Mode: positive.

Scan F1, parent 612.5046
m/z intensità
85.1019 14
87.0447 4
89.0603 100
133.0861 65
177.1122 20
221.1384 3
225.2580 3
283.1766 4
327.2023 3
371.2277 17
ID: Likely formula C32H66O9 ([M+NH4]+, ion C32H70NO9+). It comes off at 705 s.
Possible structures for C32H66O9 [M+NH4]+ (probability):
  49% CCCCCCCCCCCCCCCCOCCOCCOCCOCCOCCOCCOCCOCCO
  3% CCCCCCCCCCCCCCC(C)OCCOCCOCCOCCOCCOCCOCCOCCO (in silico)
  48% not listed
Annotated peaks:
  85.1019: C6H13+
  87.0447: C4H7O2+
  283.1766: C12H27O7+
  371.2277: C16H35O9+

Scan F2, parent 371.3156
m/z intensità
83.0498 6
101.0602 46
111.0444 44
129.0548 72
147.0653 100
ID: Neutral formula C22H42O4 ([M+H]+); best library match Di(2-ethylhexyl) adipate, SMILES CCCCC(CC)COC(=O)CCCCC(=O)OCC(CC)CCCC. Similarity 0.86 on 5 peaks. It comes off at 714 s.
Annotated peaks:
  101.0602: C5H9O2+
  111.0444: C6H7O2+
  129.0548: C6H9O3+
  147.0653: C6H11O4+

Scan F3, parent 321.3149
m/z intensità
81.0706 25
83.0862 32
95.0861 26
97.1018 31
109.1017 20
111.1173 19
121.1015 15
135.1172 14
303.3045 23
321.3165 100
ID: The ion is C22H41O+. Class: Fatty Acyls. May be an in-source fragment. It comes off at 749 s.
Annotated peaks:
  81.0706: C6H9+
  83.0862: C6H11+
  95.0861: C7H11+
  97.1018: C7H13+
  109.1017: C8H13+
  111.1173: C8H15+
  121.1015: C9H13+
  135.1172: C10H15+
  303.3045: C22H39+ (loss of H2O)
  321.3165: precursor

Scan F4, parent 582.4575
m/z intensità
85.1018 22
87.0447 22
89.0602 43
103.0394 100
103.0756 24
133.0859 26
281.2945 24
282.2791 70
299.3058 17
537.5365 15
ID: The ion is C30H64NO9+. Class: Carboxylic acids and derivatives. It comes off at 700 s.
Annotated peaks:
  85.1018: C6H13+
  87.0447: C4H7O2+
  89.0602: C4H9O2+
  103.0394: C4H7O3+
  103.0756: C5H11O2+
  133.0859: C6H13O3+
  282.2791: C18H36NO+

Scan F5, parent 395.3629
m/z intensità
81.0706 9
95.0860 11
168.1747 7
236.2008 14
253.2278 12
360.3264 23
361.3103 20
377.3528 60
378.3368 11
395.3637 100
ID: The ion is C24H47N2O2+. It comes off at 749 s.
Annotated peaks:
  81.0706: C6H9+
  95.0860: C7H11+
  168.1747: C11H22N+
  236.2008: C15H26NO+
  253.2278: C15H29N2O+
  360.3264: C24H42NO+ (loss of H2O + NH3)
  377.3528: C24H45N2O+ (loss of H2O)
  378.3368: C24H44NO2+ (loss of NH3)
  395.3637: precursor

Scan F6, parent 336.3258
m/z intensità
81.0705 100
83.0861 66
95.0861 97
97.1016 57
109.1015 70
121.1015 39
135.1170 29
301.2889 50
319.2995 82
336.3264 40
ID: The ion is C22H42NO+. It comes off at 680 s.
Annotated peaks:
  81.0705: C6H9+
  83.0861: C6H11+
  95.0861: C7H11+
  97.1016: C7H13+
  109.1015: C8H13+
  121.1015: C9H13+
  135.1170: C10H15+
  301.2889: C22H37+ (loss of H2O + NH3)
  319.2995: C22H39O+ (loss of NH3)
  336.3264: precursor

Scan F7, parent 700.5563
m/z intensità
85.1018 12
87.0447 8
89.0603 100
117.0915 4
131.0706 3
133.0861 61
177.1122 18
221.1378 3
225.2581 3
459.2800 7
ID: Likely formula C36H74O11 ([M+NH4]+, ion C36H78NO11+). Class: Organooxygen compounds. It comes off at 703 s.
Possible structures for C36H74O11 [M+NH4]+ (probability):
  50% CCCCCCCCCCCCCCCCOCCOCCOCCOCCOCCOCCOCCOCCOCCOCCO
  50% not listed
Annotated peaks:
  85.1018: C6H13+
  87.0447: C4H7O2+
  89.0603: C4H9O2+
  117.0915: C6H13O2+
  133.0861: C6H13O3+
  177.1122: C8H17O4+
  459.2800: C20H43O11+

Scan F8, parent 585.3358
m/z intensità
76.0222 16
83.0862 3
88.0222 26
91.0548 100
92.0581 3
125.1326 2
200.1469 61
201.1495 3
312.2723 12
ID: Unassigned. It comes off at 777 s.

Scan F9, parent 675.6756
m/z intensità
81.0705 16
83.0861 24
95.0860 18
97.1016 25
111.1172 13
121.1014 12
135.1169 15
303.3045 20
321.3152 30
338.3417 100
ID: The ion is C44H87N2O2+. Class: Fatty Acyls. It comes off at 749 s.
Annotated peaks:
  81.0705: C6H9+
  83.0861: C6H11+
  95.0860: C7H11+
  97.1016: C7H13+
  111.1172: C8H15+
  121.1014: C9H13+
  135.1169: C10H15+
  303.3045: C22H39+
  321.3152: C22H41O+
  338.3417: C22H44NO+

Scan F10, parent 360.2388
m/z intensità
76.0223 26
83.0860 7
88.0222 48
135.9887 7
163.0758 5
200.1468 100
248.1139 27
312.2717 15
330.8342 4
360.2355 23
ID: Not annotated. It comes off at 720 s.

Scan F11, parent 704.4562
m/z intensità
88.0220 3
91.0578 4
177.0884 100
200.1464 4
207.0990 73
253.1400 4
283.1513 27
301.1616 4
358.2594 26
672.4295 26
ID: No annotation. It comes off at 767 s.

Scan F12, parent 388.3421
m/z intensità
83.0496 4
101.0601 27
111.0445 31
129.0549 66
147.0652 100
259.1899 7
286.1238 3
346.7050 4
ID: The ion is C22H46NO4+. Class: Fatty Acyls. It comes off at 716 s.
Annotated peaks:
  83.0496: C5H7O+
  101.0601: C5H9O2+
  111.0445: C6H7O2+
  129.0549: C6H9O3+
  147.0652: C6H11O4+

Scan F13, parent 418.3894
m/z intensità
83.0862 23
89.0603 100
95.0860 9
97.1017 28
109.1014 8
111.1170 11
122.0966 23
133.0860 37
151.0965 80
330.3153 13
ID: The ion is C24H52NO4+. It comes off at 718 s.
Annotated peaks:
  83.0862: C6H11+
  95.0860: C7H11+
  97.1017: C7H13+
  109.1014: C8H13+
  111.1170: C8H15+
  151.0965: C6H15O4+

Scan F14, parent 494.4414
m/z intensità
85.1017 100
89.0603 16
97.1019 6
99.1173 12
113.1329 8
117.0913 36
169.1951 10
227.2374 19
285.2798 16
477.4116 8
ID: Likely formula C27H56O6 ([M+NH4]+, ion C27H60NO6+). It comes off at 727 s.
Possible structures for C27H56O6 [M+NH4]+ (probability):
  20% CCCCCCCCCCCCOCC(C)OCC(C)OCC(C)OCC(C)OCC(C)O (in silico)
  7% CCCCCCCCCCCCOC(C)COC(C)COC(C)COC(C)COC(C)CO
  73% not listed
Annotated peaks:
  85.1017: C6H13+
  97.1019: C7H13+
  99.1173: C7H15+
  113.1329: C8H17+
  117.0913: C6H13O2+
  169.1951: C12H25+
  227.2374: C15H31O+

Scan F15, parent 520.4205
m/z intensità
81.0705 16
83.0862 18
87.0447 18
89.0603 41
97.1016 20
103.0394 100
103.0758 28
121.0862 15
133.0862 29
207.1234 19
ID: Likely formula C28H54O7 ([M+NH4]+, ion C28H58NO7+). It comes off at 701 s.
Annotated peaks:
  81.0705: C6H9+
  83.0862: C6H11+
  87.0447: C4H7O2+
  97.1016: C7H13+
  103.0394: C4H7O3+
  103.0758: C5H11O2+
  121.0862: C5H13O3+
  207.1234: C9H19O5+

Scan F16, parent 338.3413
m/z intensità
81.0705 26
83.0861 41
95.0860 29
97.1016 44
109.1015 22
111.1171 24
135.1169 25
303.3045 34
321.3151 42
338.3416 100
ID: The ion is C22H44NO+. Class: Fatty Acyls. May be an in-source fragment. It comes off at 748 s.
Annotated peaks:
  81.0705: C6H9+
  83.0861: C6H11+
  95.0860: C7H11+
  97.1016: C7H13+
  109.1015: C8H13+
  111.1171: C8H15+
  135.1169: C10H15+
  303.3045: C22H39+ (loss of H2O + NH3)
  321.3151: C22H41O+ (loss of NH3)
  338.3416: precursor

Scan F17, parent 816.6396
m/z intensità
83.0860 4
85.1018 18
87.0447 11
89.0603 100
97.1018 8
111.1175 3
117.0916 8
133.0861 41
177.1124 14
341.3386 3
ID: Likely formula C42H86O13 ([M+NH4]+, ion C42H90NO13+). Class: Organooxygen compounds. It comes off at 748 s.
Possible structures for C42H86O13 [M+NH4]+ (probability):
  30% CCCCCCCCCCCCCCCCCCOCCOCCOCCOCCOCCOCCOCCOCCOCCOCCOCCOCCO
  70% not listed
Annotated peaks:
  85.1018: C6H13+
  87.0447: C4H7O2+
  89.0603: C4H9O2+
  97.1018: C7H13+
  117.0916: C6H13O2+
  133.0861: C6H13O3+
  177.1124: C8H17O4+

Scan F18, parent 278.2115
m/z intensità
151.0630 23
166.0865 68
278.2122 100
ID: Putatively 2-Ethylhexyl 4-(dimethylamino)benzoate (C17H27NO2, [M+H]+): CCCCC(CC)COC(=O)c1ccc(N(C)C)cc1 The isomer Terbucarb (CNC(=O)Oc1c(C(C)(C)C)cc(C)cc1C(C)(C)C) fits about as well. Compound class: Benzenoids / Benzene and substituted derivatives. It comes off at 667 s.
Annotated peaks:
  151.0630: C8H9NO2+•
  166.0865: C9H12NO2+
  278.2122: precursor

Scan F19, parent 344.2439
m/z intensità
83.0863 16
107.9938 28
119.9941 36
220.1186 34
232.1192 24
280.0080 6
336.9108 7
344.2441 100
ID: No annotation. It comes off at 706 s.

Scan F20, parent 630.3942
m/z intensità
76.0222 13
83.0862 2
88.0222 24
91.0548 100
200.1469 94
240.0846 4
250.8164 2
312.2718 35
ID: No confident match or formula. It comes off at 779 s.

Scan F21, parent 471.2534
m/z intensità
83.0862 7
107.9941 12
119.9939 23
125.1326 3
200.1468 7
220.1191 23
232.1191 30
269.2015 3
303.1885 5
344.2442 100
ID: No confident match or formula. It comes off at 706 s.

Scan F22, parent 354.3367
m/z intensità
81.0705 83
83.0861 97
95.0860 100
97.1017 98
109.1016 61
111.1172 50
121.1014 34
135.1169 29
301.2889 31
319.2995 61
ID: The ion is C22H44NO2+. It comes off at 679 s.
Annotated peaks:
  81.0705: C6H9+
  83.0861: C6H11+
  95.0860: C7H11+
  97.1017: C7H13+
  109.1016: C8H13+
  111.1172: C8H15+
  121.1014: C9H13+
  135.1169: C10H15+
  301.2889: C22H37+ (loss of 2 H2O + NH3)
  319.2995: C22H39O+ (loss of H2O + NH3)

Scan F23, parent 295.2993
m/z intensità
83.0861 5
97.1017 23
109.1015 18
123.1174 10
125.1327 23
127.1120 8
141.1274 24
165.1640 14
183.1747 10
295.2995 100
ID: The ion is C20H39O+. It comes off at 723 s.
Annotated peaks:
  83.0861: C6H11+
  97.1017: C7H13+
  109.1015: C8H13+
  123.1174: C9H15+
  125.1327: C9H17+
  127.1120: C8H15O+
  141.1274: C9H17O+
  165.1640: C12H21+
  183.1747: C12H23O+
  295.2995: precursor

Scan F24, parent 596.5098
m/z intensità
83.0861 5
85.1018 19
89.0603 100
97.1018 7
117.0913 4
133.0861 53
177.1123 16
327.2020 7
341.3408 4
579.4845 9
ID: Likely formula C32H66O8 ([M+NH4]+, ion C32H70NO8+). Class: Organooxygen compounds. It comes off at 754 s.
Possible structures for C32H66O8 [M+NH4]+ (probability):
  51% CCCCCCCCCCCCCCCCCCOCCOCCOCCOCCOCCOCCOCCO
  49% not listed
Annotated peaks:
  83.0861: C6H11+
  85.1018: C6H13+
  97.1018: C7H13+
  117.0913: C6H13O2+
  327.2020: C14H31O8+
  579.4845: C32H67O8+ (loss of NH3)

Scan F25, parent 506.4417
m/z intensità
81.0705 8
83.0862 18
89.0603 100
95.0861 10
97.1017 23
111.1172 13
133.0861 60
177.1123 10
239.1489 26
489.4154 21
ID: Likely formula C28H56O6 ([M+NH4]+, ion C28H60NO6+). Class: Organooxygen compounds. It comes off at 715 s.
Possible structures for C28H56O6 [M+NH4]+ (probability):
  49% CCCCCCCCC=CCCCCCCCCOCCOCCOCCOCCOCCO
  51% not listed
Annotated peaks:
  81.0705: C6H9+
  83.0862: C6H11+
  95.0861: C7H11+
  97.1017: C7H13+
  111.1172: C8H15+
  239.1489: C10H23O6+
  489.4154: C28H57O6+ (loss of NH3)

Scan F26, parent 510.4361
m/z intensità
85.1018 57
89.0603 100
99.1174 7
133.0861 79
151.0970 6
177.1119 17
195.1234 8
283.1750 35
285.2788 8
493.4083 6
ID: Likely formula C27H56O7 ([M+NH4]+, ion C27H60NO7+). Class: Organooxygen compounds. It comes off at 691 s.
Possible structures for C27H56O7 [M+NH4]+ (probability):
  50% CCCCCCCCCCCCCCCOCCOCCOCCOCCOCCOCCO
  50% not listed
Annotated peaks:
  85.1018: C6H13+
  99.1174: C7H15+
  151.0970: C6H15O4+
  195.1234: C8H19O5+
  283.1750: C12H27O7+

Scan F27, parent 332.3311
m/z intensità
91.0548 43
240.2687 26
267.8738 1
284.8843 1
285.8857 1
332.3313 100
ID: The ion is C23H42N+. Class: Benzene and substituted derivatives. It comes off at 792 s.
Annotated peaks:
  91.0548: C7H7+
  240.2687: C16H34N+ (loss of C7H8)
  332.3313: precursor

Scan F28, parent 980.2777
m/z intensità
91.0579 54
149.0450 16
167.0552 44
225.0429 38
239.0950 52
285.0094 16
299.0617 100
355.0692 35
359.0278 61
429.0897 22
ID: Not annotated. It comes off at 722 s.

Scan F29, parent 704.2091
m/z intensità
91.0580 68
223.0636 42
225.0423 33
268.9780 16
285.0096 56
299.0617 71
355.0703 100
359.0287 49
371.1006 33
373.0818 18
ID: No annotation. It comes off at 771 s.

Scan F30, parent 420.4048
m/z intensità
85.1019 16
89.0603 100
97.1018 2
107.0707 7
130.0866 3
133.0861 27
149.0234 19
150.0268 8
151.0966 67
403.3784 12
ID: Likely formula C24H50O4 ([M+NH4]+, ion C24H54NO4+). It comes off at 761 s.
Possible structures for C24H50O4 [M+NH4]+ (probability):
  43% 2-[2-(2-octadecoxyethoxy)ethoxy]ethanol, CCCCCCCCCCCCCCCCCCOCCOCCOCCO
  8% CC(C)CCCCCCCCCCCCCCCOCCOCCOCCO (in silico)
  49% not listed
Annotated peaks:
  85.1019: C6H13+
  107.0707: C4H11O3+
  151.0966: C6H15O4+
  403.3784: C24H51O4+ (loss of NH3)

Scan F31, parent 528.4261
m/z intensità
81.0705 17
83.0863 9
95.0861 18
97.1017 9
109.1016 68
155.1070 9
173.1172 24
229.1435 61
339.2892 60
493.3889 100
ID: Likely formula C30H54O6 ([M+NH4]+, ion C30H58NO6+). Class: Glycerolipids. It comes off at 707 s.
Annotated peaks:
  81.0705: C6H9+
  83.0863: C6H11+
  95.0861: C7H11+
  97.1017: C7H13+
  109.1016: C8H13+
  155.1070: C9H15O2+
  173.1172: C9H17O3+
  229.1435: C12H21O4+
  493.3889: C30H53O5+ (loss of H2O + NH3)

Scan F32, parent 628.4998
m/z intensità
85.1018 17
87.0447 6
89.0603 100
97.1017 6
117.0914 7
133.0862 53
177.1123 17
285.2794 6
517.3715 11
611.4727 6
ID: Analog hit: Polidocanol | CCCCCCCCCCCCOCCOCCOCCOCCOCCOCCOCCOCCOCCO | [M+NH4]+ | delta +28.0313 | +C2H4. (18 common, 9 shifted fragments) Likely C32H66O10, observed as [M+NH4]+. Likely change: C2H4 more (chain two carbons longer, or two methyls). Treat the relationship as a lead only. It comes off at 677 s.
Annotated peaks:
  85.1018: C6H13+
  87.0447: C4H7O2+
  89.0603: C4H9O2+
  97.1017: C7H13+
  117.0914: C6H13O2+
  133.0862: C6H13O3+
  177.1123: C8H17O4+
  285.2794: C18H37O2+
  611.4727: C32H67O10+ (loss of NH3)

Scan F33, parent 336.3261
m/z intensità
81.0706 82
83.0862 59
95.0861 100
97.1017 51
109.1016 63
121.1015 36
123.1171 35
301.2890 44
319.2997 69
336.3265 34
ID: Likely formula C22H41NO ([M+H]+, ion C22H42NO+). It comes off at 717 s.
Annotated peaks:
  81.0706: C6H9+
  83.0862: C6H11+
  95.0861: C7H11+
  97.1017: C7H13+
  109.1016: C8H13+
  121.1015: C9H13+
  123.1171: C9H15+
  301.2890: C22H37+ (loss of H2O + NH3)
  319.2997: C22H39O+ (loss of NH3)
  336.3265: precursor

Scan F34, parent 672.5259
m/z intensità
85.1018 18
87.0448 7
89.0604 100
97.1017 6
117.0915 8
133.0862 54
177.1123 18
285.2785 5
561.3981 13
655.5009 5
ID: Likely formula C34H70O11 ([M+NH4]+, ion C34H74NO11+). Class: Organooxygen compounds. It comes off at 676 s.
Possible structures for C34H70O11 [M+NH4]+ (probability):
  50% CCCCCCCCCCCCCCOCCOCCOCCOCCOCCOCCOCCOCCOCCOCCO
  50% not listed
Annotated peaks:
  85.1018: C6H13+
  87.0448: C4H7O2+
  89.0604: C4H9O2+
  97.1017: C7H13+
  117.0915: C6H13O2+
  133.0862: C6H13O3+
  177.1123: C8H17O4+
  285.2785: C18H37O2+
  655.5009: C34H71O11+ (loss of NH3)

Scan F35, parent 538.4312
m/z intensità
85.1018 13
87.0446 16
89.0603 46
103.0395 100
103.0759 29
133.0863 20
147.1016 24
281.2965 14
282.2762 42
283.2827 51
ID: The ion is C28H60NO8+. Another ion of the same compound would help confirm this. It comes off at 699 s.
Annotated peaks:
  85.1018: C6H13+
  87.0446: C4H7O2+
  103.0395: C4H7O3+
  103.0759: C5H11O2+
  147.1016: C7H15O3+

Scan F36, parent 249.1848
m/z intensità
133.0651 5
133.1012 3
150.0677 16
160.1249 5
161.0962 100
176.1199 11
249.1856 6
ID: The ion is C16H25O2+. Class: Organooxygen compounds. It comes off at 685 s.
Annotated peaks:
  133.0651: C9H9O+
  150.0677: C9H10O2+•
  161.0962: C11H13O+ (loss of C5H12O)
  176.1199: C12H16O+•
  249.1856: precursor

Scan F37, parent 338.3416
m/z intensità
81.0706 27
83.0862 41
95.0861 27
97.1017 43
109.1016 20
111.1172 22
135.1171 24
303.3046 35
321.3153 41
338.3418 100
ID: Likely formula C22H43NO ([M+H]+, ion C22H44NO+). Class: Fatty Acyls. It comes off at 787 s.
Annotated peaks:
  81.0706: C6H9+
  83.0862: C6H11+
  95.0861: C7H11+
  97.1017: C7H13+
  109.1016: C8H13+
  111.1172: C8H15+
  135.1171: C10H15+
  303.3046: C22H39+ (loss of H2O + NH3)
  321.3153: C22H41O+ (loss of NH3)
  338.3418: precursor

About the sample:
Source given for the study: environmental samples
MS platform: Q Exactive
Study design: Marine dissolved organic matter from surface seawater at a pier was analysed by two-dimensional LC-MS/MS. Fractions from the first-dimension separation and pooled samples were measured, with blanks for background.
Method: acidic mobile phase
Material: seawater dissolved organic matter
Setting: surface seawater, pier
Project: 2D-DOM I
Tags: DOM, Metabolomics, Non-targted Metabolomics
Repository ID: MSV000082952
